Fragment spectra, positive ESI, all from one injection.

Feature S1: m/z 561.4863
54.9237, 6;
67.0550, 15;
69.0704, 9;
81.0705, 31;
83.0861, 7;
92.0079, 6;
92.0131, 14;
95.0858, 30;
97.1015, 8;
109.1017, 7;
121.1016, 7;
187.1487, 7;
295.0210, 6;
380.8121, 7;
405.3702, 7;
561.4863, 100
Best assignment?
Composition C36H65O4+; not identified further. RT 42.4 min.
Peak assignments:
  67.0550: C5H7+
  69.0704: C5H9+
  81.0705: C6H9+
  83.0861: C6H11+
  95.0858: C7H11+
  97.1015: C7H13+
  109.1017: C8H13+
  121.1016: C9H13+
  187.1487: C14H19+
  561.4863: precursor

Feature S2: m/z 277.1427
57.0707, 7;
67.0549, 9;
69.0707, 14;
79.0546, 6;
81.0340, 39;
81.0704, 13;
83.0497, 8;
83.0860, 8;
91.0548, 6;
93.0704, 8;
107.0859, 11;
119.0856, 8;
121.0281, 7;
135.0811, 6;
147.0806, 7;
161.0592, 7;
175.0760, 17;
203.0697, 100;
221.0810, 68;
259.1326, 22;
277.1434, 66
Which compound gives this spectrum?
Composition C16H21O4+; not identified further. RT 42.0 min.
Peak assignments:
  57.0707: C4H9+
  67.0549: C5H7+
  69.0707: C5H9+
  79.0546: C6H7+
  81.0340: C5H5O+
  81.0704: C6H9+
  83.0497: C5H7O+
  83.0860: C6H11+
  91.0548: C7H7+
  93.0704: C7H9+
  107.0859: C8H11+
  119.0856: C9H11+
  121.0281: C7H5O2+
  135.0811: C9H11O+
  147.0806: C10H11O+
  161.0592: C10H9O2+
  175.0760: C11H11O2+
  203.0697: C12H11O3+ loss of C4H10O
  221.0810: C12H13O4+ loss of C4H8
  259.1326: C16H19O3+ loss of H2O
  277.1434: precursor

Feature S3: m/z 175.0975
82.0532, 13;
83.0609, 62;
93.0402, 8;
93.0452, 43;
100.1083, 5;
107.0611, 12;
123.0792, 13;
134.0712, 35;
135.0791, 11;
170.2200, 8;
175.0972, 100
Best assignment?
Composition C9H11N4+; not identified further. RT 54.9 min.
Peak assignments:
  83.0609: C4H7N2+ loss of C5H4N2
  93.0452: C5H5N2+ loss of C4H6N2
  107.0611: C6H7N2+ loss of C3H4N2
  123.0792: C6H9N3+•
  134.0712: C7H8N3+ loss of C2H3N
  135.0791: C7H9N3+•
  175.0972: precursor

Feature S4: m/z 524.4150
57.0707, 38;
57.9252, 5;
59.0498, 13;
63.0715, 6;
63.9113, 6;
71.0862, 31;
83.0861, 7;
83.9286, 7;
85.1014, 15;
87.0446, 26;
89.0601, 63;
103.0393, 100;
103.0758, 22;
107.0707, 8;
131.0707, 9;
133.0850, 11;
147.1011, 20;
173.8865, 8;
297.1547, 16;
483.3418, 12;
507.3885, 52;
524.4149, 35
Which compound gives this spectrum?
C27H58NO8+; most likely C27H54O8 as [M+NH4]+. No structure assigned. Likely class: Carboxylic acids and derivatives. RT 44.4 min.
Peak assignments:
  57.0707: C4H9+
  59.0498: C3H7O+
  71.0862: C5H11+
  83.0861: C6H11+
  85.1014: C6H13+
  87.0446: C4H7O2+
  103.0393: C4H7O3+
  103.0758: C5H11O2+
  107.0707: C4H11O3+
  131.0707: C6H11O3+
  147.1011: C7H15O3+
  297.1547: C12H25O8+
  524.4149: precursor
Structure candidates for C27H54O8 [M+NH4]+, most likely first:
  CCCCCCCCCCCCCCCOCCOCCOCCOCCOCCOCC(=O)O (24%)
  other (76%)

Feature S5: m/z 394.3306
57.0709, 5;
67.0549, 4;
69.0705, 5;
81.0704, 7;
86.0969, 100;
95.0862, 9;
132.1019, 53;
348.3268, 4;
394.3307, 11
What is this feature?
FA 18:2 amide of leucine, C24H43NO3, [M+H]+ (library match). The chain is known only by its carbons and double bonds. RT 41.8 min.
Peak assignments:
  57.0709: C4H9+
  67.0549: C5H7+
  69.0705: C5H9+
  81.0704: C6H9+
  86.0969: C5H12N+
  95.0862: C7H11+
  132.1019: C6H14NO2+
  348.3268: C23H42NO+ loss of CH2O2
  394.3307: precursor

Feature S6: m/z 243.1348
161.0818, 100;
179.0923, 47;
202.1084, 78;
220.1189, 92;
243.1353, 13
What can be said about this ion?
Composition C12H15N6+; not identified further. Another ion of the same compound would help confirm this. RT 54.9 min.
Peak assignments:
  161.0818: C8H9N4+ loss of C4H6N2
  202.1084: C10H12N5+ loss of C2H3N
  243.1353: precursor

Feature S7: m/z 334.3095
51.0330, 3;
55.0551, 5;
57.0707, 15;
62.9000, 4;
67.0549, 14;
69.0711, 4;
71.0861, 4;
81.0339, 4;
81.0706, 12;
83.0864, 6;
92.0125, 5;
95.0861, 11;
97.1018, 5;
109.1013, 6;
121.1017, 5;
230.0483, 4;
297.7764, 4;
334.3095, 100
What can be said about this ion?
Composition C22H40NO+; not identified further. Likely class: Fatty Acyls. RT 44.9 min.
Peak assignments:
  55.0551: C4H7+
  57.0707: C4H9+
  67.0549: C5H7+
  71.0861: C5H11+
  81.0339: C5H5O+
  81.0706: C6H9+
  83.0864: C6H11+
  95.0861: C7H11+
  97.1018: C7H13+
  109.1013: C8H13+
  121.1017: C9H13+
  334.3095: precursor

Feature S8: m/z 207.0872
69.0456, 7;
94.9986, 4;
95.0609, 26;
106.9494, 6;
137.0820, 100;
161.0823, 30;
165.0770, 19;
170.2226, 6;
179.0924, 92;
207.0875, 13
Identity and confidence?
Composition C9H11N4O2+; not identified further. RT 54.9 min.
Peak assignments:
  69.0456: C3H5N2+
  95.0609: C5H7N2+
  137.0820: C6H9N4+ loss of C3H2O2
  161.0823: C8H9N4+ loss of CH2O2
  165.0770: C7H9N4O+ loss of C2H2O
  179.0924: C8H11N4O+ loss of CO
  207.0875: precursor

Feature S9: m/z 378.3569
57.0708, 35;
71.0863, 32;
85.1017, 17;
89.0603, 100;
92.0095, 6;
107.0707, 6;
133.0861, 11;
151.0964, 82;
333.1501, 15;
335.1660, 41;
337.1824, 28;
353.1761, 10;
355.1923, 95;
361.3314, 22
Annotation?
Composition C21H48NO4+; not identified further. Another ion of the same compound would help confirm this. RT 45.0 min.
Peak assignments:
  57.0708: C4H9+
  71.0863: C5H11+
  85.1017: C6H13+
  107.0707: C4H11O3+
  151.0964: C6H15O4+
  361.3314: C21H45O4+ loss of NH3

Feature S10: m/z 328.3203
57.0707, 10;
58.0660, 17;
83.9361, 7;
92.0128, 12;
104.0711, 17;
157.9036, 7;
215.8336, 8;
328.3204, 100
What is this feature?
Composition C20H42NO2+; not identified further. RT 47.7 min.
Peak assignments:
  57.0707: C4H9+
  58.0660: C3H8N+
  104.0711: C4H10NO2+
  328.3204: precursor

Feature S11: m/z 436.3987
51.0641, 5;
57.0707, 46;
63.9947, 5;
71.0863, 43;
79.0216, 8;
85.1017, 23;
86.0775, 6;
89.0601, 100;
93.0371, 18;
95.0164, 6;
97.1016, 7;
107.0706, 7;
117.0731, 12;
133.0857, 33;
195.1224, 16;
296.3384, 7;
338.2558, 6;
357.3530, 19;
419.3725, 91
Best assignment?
C24H54NO5+; most likely C24H50O5 as [M+NH4]+. No structure assigned. Likely class: Organooxygen compounds. RT 47.9 min.
Peak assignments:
  57.0707: C4H9+
  71.0863: C5H11+
  85.1017: C6H13+
  97.1016: C7H13+
  107.0706: C4H11O3+
  195.1224: C8H19O5+
Structure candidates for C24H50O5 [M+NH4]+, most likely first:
  2-[2-[2-(2-hexadecoxyethoxy)ethoxy]ethoxy]ethanol, CCCCCCCCCCCCCCCCOCCOCCOCCOCCO (49%)
  other (51%)

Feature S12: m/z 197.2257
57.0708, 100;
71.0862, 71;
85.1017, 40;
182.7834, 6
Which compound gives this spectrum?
Composition C14H29+; not identified further. RT 43.2 min.
Peak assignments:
  57.0708: C4H9+
  71.0862: C5H11+
  85.1017: C6H13+
Structure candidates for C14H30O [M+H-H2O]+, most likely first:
  tetradecan-1-ol, CCCCCCCCCCCCCCO (25%)
  other (75%)

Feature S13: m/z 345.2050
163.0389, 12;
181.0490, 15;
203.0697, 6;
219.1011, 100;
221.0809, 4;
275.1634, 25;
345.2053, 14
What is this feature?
Composition C21H29O4+; not identified further. RT 42.1 min.
Peak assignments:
  163.0389: C9H7O3+
  181.0490: C9H9O4+
  219.1011: C13H15O3+
  221.0809: C12H13O4+
  345.2053: precursor

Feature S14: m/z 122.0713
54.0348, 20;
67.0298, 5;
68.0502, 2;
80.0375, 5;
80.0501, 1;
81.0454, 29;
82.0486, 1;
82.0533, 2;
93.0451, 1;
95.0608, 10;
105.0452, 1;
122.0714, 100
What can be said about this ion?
Composition C6H8N3+; not identified further. RT 54.8 min.
Peak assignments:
  54.0348: C3H4N+ loss of C3H4N2
  67.0298: C3H3N2+ loss of C3H5N
  68.0502: C4H6N+ loss of C2H2N2
  80.0375: C4H4N2+•
  80.0501: C5H6N+ loss of CH2N2
  81.0454: C4H5N2+ loss of C2H3N
  93.0451: C5H5N2+ loss of CH3N
  95.0608: C5H7N2+ loss of HCN
  105.0452: C6H5N2+ loss of NH3
  122.0714: precursor

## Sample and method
Instrument: Q Exactive
Study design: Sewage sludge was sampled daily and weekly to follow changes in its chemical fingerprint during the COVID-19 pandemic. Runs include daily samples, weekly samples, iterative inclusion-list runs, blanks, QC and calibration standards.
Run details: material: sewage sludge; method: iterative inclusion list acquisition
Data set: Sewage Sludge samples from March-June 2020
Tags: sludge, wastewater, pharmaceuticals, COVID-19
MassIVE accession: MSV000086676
